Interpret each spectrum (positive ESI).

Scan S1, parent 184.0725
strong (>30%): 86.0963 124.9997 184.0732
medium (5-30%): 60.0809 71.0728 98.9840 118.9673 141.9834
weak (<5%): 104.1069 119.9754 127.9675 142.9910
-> The ion is C5H15NO4P+. May be an in-source fragment. Retention time: 457 s.
Peaks:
184.0732 C5H15NO4P+ precursor
124.9997 C2H6O4P+
98.9840 H4O4P+
86.0963 C5H12N+
60.0809 C3H10N+

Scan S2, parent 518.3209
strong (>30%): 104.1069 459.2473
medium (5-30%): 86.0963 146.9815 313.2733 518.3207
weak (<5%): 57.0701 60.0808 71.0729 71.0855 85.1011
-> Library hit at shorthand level: LPC 16:0 | C24H50NO7P | [M+Na]+. (lysophosphatidylcholine). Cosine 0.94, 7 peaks. Retention time: 457 s.
Peaks:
518.3207 C24H50NNaO7P+ precursor
459.2473 C21H41NaO7P+
313.2733 C19H37O3+
146.9815 C2H5NaO4P+
104.1069 C5H14NO+
86.0963 C5H12N+
71.0855 C5H11+
60.0808 C3H10N+
57.0701 C4H9+

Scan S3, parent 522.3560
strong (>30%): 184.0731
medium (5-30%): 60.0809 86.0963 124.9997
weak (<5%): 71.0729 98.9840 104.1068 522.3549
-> Fragments are those of a lysophosphatidylcholine. Mass fits LPC 18:1, C26H52NO7P, as [M+H]+. The chain is known only by its carbons and double bonds. Retention time: 457 s.
Peaks:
522.3549 C26H53NO7P+ precursor
184.0731 C5H15NO4P+
124.9997 C2H6O4P+
86.0963 C5H12N+
60.0809 C3H10N+

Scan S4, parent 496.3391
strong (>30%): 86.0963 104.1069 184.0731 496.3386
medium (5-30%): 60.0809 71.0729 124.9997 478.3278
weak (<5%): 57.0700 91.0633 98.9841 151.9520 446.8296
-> Lipid: LPC 16:0 (C24H50NO7P, [M+H]+). The spectrum gives chain length, not branching or attachment site. Retention time: 458 s.
Peaks:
496.3386 C24H51NO7P+ precursor
478.3278 C24H49NO6P+
184.0731 C5H15NO4P+
124.9997 C2H6O4P+
104.1069 C5H14NO+
86.0963 C5H12N+
60.0809 C3H10N+

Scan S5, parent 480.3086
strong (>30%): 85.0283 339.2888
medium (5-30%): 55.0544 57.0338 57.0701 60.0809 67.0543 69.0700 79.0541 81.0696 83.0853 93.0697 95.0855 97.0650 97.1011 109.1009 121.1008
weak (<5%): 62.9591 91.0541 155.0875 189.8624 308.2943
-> Fragments are those of a lysophosphatidylethanolamine. Mass fits LPE 18:1, C23H46NO7P, as [M+H]+. The chain is known only by its carbons and double bonds. Retention time: 458 s.
Peaks:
339.2888 C21H39O3+
308.2943 C20H38NO+
121.1008 C9H13+
109.1009 C8H13+
97.1011 C7H13+
97.0650 C6H9O+
95.0855 C7H11+
93.0697 C7H9+
91.0541 C7H7+
85.0283 C4H5O2+
83.0853 C6H11+
81.0696 C6H9+
79.0541 C6H7+
69.0700 C5H9+
67.0543 C5H7+
57.0701 C4H9+
57.0338 C3H5O+
55.0544 C4H7+

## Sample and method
Species: Mus musculus
Instrument: Q Exactive
Extract: 70% methanol
Material: cecum
Study: BAAT knockout mouse metabolome
MassIVE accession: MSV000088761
